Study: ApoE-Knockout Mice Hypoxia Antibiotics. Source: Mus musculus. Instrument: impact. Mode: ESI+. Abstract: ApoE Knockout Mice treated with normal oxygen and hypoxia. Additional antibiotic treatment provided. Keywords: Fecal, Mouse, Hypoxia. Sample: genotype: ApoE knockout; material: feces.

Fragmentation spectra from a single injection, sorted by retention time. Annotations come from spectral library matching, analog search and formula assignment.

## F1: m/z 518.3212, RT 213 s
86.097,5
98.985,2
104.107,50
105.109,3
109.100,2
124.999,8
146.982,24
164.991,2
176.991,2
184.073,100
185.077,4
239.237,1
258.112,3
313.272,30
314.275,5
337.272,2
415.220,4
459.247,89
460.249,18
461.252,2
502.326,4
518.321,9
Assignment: Ion formula C24H50NNaO7P+; adduct and structure open. Class: Glycerophospholipids. (p = 1.00).
Peak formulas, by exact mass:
- 518.321 precursor
- 459.247 C21H41NaO7P+ (loss of C3H9N)
- 313.272 C19H37O3+
- 146.982 C2H5NaO4P+
- 104.107 C5H14NO+
- 86.097 C5H12N+

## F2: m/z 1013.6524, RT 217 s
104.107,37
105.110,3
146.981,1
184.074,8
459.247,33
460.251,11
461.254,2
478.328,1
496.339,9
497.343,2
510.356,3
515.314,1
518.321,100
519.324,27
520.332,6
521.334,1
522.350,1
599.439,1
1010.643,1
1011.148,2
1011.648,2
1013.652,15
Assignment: Ion formula C48H100N2NaO14P2+; adduct and structure open. Class: Glycerophospholipids. (p = 0.99).
Peak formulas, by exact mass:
- 1013.652 precursor
- 104.107 C5H14NO+

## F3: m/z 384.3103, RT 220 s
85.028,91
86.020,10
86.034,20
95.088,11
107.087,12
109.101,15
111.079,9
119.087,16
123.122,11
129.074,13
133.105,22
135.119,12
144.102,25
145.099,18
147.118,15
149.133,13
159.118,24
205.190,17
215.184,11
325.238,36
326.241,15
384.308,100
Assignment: Fragments are those of a acylcarnitine. Mass fits CAR 15:1, C22H41NO4, as [M+H]+.
Peak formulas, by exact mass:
- 384.308 precursor
- 325.238 C19H33O4+ (loss of C3H9N)
- 149.133 C11H17+
- 144.102 C7H14NO2+
- 111.079 C7H11O+
- 109.101 C8H13+
- 85.028 C4H5O2+

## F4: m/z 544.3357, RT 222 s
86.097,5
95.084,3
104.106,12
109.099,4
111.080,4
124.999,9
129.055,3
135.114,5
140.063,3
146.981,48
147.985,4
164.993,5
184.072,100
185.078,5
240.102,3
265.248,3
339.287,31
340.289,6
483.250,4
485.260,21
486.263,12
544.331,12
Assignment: Ion formula C26H52NNaO7P+; adduct and structure open. Class: Glycerophospholipids. (p = 0.95).
Peak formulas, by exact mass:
- 544.331 precursor
- 164.993 C2H7NaO5P+
- 146.981 C2H5NaO4P+
- 111.080 C7H11O+
- 86.097 C5H12N+

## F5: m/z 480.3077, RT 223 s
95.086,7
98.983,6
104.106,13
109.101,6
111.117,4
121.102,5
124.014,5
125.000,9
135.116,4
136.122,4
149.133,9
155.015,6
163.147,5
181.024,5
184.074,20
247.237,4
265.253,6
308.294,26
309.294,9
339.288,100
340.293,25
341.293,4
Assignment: Ion formula C23H47NO7P+; adduct and structure open. Class: Glycerophospholipids. (p = 1.00).
Peak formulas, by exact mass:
- 339.288 C21H39O3+
- 308.294 C20H38NO+
- 265.253 C18H33O+
- 163.147 C12H19+
- 149.133 C11H17+
- 125.000 C2H6O4P+
- 121.102 C9H13+
- 109.101 C8H13+
- 104.106 C5H14NO+

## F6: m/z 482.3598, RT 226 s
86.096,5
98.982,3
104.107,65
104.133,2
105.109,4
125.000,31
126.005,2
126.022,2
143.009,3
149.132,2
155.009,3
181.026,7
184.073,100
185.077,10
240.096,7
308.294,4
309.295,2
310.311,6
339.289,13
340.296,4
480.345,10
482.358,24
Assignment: Level 3: C24H52NO6P | [M+H]+ | LPC O-16:0 or isomer. Belongs to ether lysophosphatidylcholine.
Peak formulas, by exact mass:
- 482.358 precursor
- 184.073 C5H15NO4P+
- 181.026 C5H10O5P+
- 125.000 C2H6O4P+
- 104.107 C5H14NO+

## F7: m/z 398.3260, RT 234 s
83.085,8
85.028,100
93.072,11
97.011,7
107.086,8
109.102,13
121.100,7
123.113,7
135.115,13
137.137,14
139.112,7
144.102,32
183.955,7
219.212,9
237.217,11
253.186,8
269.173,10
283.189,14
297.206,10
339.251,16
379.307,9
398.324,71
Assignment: Fragments are those of a acylcarnitine. Mass fits CAR 16:1, C23H43NO4, as [M+H]+. The chain is known only by its carbons and double bonds.
Peak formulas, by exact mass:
- 398.324 precursor
- 297.206 C17H29O4+
- 283.189 C16H27O4+
- 144.102 C7H14NO2+
- 139.112 C9H15O+
- 121.100 C9H13+
- 107.086 C8H11+
- 85.028 C4H5O2+
- 83.085 C6H11+

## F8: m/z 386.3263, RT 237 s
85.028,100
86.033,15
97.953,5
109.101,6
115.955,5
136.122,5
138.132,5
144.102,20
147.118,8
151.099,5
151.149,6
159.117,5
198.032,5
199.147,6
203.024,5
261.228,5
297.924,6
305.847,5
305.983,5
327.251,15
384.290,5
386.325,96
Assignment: Lipid: CAR 15:0 (C22H43NO4, [M+H]+). Branching and the place of the chain on the backbone are not determined.
Peak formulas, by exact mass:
- 386.325 precursor
- 159.117 C12H15+
- 144.102 C7H14NO2+
- 109.101 C8H13+
- 85.028 C4H5O2+

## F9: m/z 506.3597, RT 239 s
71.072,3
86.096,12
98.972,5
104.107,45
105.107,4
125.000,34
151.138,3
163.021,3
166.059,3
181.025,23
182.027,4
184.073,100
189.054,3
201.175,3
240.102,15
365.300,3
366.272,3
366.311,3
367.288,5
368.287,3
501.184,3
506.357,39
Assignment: [M+H]+ of LPC O-18:2, C26H52NO6P. (p = 0.92).
Peak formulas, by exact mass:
- 506.357 precursor
- 184.073 C5H15NO4P+
- 181.025 C5H10O5P+
- 125.000 C2H6O4P+
- 104.107 C5H14NO+
- 86.096 C5H12N+

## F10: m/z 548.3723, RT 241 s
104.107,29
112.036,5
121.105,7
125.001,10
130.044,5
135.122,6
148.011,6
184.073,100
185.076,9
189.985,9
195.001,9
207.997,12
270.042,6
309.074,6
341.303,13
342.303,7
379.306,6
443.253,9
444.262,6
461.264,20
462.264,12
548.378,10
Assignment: Level 3: LPC 20:2 | C28H54NO7P | [M+H]+. Double-bond position and branching are not determined.
Peak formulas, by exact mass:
- 461.264 C23H42O7P+ (loss of C5H13N)
- 341.303 C21H41O3+
- 184.073 C5H15NO4P+
- 104.107 C5H14NO+

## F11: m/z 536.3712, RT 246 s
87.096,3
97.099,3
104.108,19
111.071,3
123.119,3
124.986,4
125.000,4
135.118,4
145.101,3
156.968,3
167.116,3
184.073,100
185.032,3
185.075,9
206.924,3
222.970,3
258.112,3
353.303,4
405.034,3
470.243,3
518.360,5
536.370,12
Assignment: LPC 19:1, C27H54NO7P, [M+H]+; lysophosphatidylcholine by its class-specific fragments.
Peak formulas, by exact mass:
- 536.370 precursor
- 518.360 C27H53NO6P+ (loss of H2O)
- 184.073 C5H15NO4P+
- 125.000 C2H6O4P+

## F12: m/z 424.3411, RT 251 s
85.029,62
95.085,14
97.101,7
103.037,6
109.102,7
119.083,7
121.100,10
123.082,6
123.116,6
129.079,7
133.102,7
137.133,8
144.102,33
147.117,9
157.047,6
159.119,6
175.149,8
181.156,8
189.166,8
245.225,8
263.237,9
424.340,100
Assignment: Ion formula C25H46NO4+; adduct and structure open. Class: Fatty Acyls. (p = 0.98).
Peak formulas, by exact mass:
- 424.340 precursor
- 263.237 C18H31O+
- 175.149 C13H19+
- 147.117 C11H15+
- 144.102 C7H14NO2+
- 137.133 C10H17+
- 133.102 C10H13+
- 123.116 C9H15+
- 121.100 C9H13+
- 109.102 C8H13+
- 97.101 C7H13+
- 95.085 C7H11+
- 85.029 C4H5O2+

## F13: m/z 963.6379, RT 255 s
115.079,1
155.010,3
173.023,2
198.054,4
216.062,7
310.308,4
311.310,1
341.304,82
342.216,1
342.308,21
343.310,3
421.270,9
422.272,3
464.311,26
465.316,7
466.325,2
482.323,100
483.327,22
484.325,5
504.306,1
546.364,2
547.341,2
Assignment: Ion formula C46H97N2O14P2+; adduct and structure open. Class: Glycerophospholipids. (p = 0.95).
Peak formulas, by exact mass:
- 482.323 C23H49NO7P+
- 464.311 C23H47NO6P+
- 341.304 C21H41O3+
- 216.062 C5H15NO6P+

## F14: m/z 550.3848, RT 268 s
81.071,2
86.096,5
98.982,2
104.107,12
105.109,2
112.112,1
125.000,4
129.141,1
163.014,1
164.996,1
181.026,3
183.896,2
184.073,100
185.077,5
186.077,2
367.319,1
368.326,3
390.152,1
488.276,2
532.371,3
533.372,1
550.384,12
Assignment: LPC 20:1, C28H56NO7P, [M+H]+; lysophosphatidylcholine by its class-specific fragments. The chain is known only by its carbons and double bonds.
Peak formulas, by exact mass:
- 550.384 precursor
- 184.073 C5H15NO4P+
- 125.000 C2H6O4P+
- 104.107 C5H14NO+
- 86.096 C5H12N+

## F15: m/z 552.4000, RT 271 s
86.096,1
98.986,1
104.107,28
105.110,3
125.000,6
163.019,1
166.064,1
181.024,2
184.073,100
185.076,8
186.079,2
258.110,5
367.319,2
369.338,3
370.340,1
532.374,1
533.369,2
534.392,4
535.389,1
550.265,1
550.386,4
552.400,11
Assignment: LPC 20:0, C28H58NO7P, [M+H]+; lysophosphatidylcholine by its class-specific fragments.
Peak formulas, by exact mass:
- 552.400 precursor
- 534.392 C28H57NO6P+ (loss of H2O)
- 258.110 C8H21NO6P+
- 184.073 C5H15NO4P+
- 125.000 C2H6O4P+
- 104.107 C5H14NO+

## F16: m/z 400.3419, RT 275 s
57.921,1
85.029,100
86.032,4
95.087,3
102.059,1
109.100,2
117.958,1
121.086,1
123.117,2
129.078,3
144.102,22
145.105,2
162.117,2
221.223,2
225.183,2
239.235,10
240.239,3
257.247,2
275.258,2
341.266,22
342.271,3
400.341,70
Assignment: CAR 16:0, C23H45NO4, [M+H]+; acylcarnitine by its class-specific fragments.
Peak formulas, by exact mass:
- 400.341 precursor
- 144.102 C7H14NO2+
- 85.029 C4H5O2+

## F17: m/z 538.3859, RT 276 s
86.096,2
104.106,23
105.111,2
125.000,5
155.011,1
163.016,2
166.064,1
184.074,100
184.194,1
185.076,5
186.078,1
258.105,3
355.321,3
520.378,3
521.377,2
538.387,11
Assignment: LPC 19:0, C27H56NO7P, [M+H]+; lysophosphatidylcholine by its class-specific fragments.
Peak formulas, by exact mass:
- 538.387 precursor
- 184.074 C5H15NO4P+
- 125.000 C2H6O4P+
- 104.106 C5H14NO+

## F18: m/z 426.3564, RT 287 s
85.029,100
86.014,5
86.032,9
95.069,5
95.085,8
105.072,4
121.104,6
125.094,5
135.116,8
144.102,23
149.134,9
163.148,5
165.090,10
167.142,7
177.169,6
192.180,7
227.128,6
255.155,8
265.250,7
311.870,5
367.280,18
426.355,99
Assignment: Ion formula C25H48NO4+; adduct and structure open. Class: Fatty Acyls. (p = 0.99).
Peak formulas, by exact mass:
- 426.355 precursor
- 227.128 C12H19O4+
- 167.142 C11H19O+
- 165.090 C10H13O2+
- 163.148 C12H19+
- 144.102 C7H14NO2+
- 135.116 C10H15+
- 95.085 C7H11+
- 85.029 C4H5O2+

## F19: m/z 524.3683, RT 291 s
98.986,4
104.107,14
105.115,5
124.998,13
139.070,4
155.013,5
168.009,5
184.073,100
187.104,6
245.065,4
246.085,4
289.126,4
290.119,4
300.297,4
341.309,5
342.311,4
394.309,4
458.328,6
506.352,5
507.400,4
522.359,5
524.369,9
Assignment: Level 3: LPC 18:0 | C26H54NO7P | [M+H]+. The spectrum gives chain length, not branching or attachment site.
Peak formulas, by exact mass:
- 524.369 precursor
- 184.073 C5H15NO4P+
- 104.107 C5H14NO+

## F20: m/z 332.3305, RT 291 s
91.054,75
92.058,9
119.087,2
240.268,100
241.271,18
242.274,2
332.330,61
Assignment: [M]+ of C23H42N: Benzyl-dimethyl-tetradecylammonium, CCCCCCCCCCCCCC[N+](C)(C)Cc1ccccc1, or an isomer much like it. Class: Benzene and substituted derivatives. (p = 0.97).
Peak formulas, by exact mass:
- 332.330 precursor
- 240.268 C16H34N+ (loss of C7H8)
- 91.054 C7H7+
Ranked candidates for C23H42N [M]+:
- 0.97 Benzyl-dimethyl-tetradecylammonium, CCCCCCCCCCCCCC[N+](C)(C)Cc1ccccc1
- 0.03 none of these

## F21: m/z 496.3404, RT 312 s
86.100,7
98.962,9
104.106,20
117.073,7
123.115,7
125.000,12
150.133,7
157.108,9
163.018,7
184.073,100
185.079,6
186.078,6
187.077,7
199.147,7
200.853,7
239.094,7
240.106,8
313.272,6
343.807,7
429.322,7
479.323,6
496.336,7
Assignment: lysophosphatidylcholine; LPC 16:0; C24H50NO7P; [M+H]+. The spectrum gives chain length, not branching or attachment site.
Peak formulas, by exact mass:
- 496.336 precursor
- 313.272 C19H37O3+
- 184.073 C5H15NO4P+
- 125.000 C2H6O4P+
- 104.106 C5H14NO+

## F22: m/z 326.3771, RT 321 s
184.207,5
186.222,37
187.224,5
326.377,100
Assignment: [M]+ of C22H48N: Didecyl-dimethylammonium, CCCCCCCCCC[N+](C)(C)CCCCCCCCCC, or an isomer much like it. Class: Organonitrogen compounds. (p = 0.95).
Peak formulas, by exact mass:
- 326.377 precursor
- 186.222 C12H28N+
- 184.207 C12H26N+
Ranked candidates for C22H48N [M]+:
- 0.48 Didecyl-dimethylammonium, CCCCCCCCCC[N+](C)(C)CCCCCCCCCC
- 0.52 none of these

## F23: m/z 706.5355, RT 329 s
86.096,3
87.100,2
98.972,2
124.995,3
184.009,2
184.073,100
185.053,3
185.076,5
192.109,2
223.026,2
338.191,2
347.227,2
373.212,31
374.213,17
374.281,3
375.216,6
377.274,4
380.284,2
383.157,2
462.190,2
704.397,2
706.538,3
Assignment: phosphatidylcholine; PC 30:0; C38H76NO8P; [M+H]+.
Peak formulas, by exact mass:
- 706.538 precursor
- 373.212 C19H34O5P+
- 184.073 C5H15NO4P+

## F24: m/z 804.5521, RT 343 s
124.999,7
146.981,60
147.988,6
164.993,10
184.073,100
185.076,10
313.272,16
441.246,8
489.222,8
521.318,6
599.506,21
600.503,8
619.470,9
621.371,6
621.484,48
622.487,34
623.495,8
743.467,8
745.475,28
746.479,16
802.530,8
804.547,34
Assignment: Ion formula C44H80NNaO8P+; adduct and structure open. Class: Glycerophospholipids. (p = 0.98).
Peak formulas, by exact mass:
- 804.547 precursor
- 745.475 C41H71NaO8P+ (loss of C3H9N)
- 599.506 C42H65NO+•
- 146.981 C2H5NaO4P+

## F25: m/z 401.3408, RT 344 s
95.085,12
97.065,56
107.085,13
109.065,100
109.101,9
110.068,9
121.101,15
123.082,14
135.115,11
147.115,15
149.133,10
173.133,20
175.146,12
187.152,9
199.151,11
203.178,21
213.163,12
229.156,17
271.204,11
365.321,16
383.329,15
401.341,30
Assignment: C27H45O2+; most likely C27H44O2 as [M+H]+. No structure assigned. Class: Steroids and steroid derivatives. (p = 0.92).
Peak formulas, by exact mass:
- 401.341 precursor
- 383.329 C27H43O+ (loss of H2O)
- 365.321 C27H41+ (loss of 2 H2O)
- 213.163 C16H21+
- 203.178 C15H23+
- 173.133 C13H17+
- 149.133 C11H17+
- 121.101 C9H13+
- 109.101 C8H13+
- 109.065 C7H9O+
- 107.085 C8H11+
- 97.065 C6H9O+
- 95.085 C7H11+
Ranked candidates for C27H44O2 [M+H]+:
- 0.23 CC(C)CC(O)CC(C)C1CCC2C3CCC4=CC(=O)CCC4(C)C3CCC12C
- 0.08 3-oxocholest-4-en-26-ol, CC(CO)CCCC(C)C1CCC2C3CCC4=CC(=O)CCC4(C)C3CCC12C
- 0.03 CC(CCCC(C)(C)O)C1CCC2C3CC=C4CC(=O)CCC4(C)C3CCC12C
- 0.66 none of these

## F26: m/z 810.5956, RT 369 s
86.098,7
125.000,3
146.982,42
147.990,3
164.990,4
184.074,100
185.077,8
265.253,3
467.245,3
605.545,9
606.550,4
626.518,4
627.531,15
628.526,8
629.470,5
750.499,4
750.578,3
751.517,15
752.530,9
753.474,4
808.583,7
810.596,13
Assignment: Ion formula C44H86NNaO8P+; adduct and structure open. Class: Glycerophospholipids. (p = 0.95).
Peak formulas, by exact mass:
- 810.596 precursor
- 628.526 C38H71NNaO4+
- 627.531 C39H72NaO4+
- 605.545 C37H74NaO4+
- 146.982 C2H5NaO4P+

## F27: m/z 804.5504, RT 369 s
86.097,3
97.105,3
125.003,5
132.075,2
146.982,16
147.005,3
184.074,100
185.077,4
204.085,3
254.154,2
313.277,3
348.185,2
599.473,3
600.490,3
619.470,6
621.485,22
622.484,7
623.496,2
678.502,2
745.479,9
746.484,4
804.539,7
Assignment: [M+H]+ of PC 38:7, C46H78NO8P. (p = 0.91).
Peak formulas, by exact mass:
- 745.479 C43H70O8P+ (loss of C3H9N)
- 622.484 C40H64NO4+
- 184.074 C5H15NO4P+

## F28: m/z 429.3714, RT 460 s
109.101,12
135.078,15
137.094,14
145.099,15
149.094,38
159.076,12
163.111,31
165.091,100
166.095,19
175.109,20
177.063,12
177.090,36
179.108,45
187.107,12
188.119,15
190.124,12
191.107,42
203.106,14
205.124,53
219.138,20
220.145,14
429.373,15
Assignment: Ion formula C29H49O2+; adduct and structure open. (p = 0.95).
Peak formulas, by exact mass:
- 429.373 precursor
- 220.145 C14H20O2+•
- 219.138 C14H19O2+
- 203.106 C13H15O2+
- 191.107 C12H15O2+
- 188.119 C13H16O+•
- 177.090 C11H13O2+
- 165.091 C10H13O2+
- 163.111 C11H15O+
- 109.101 C8H13+
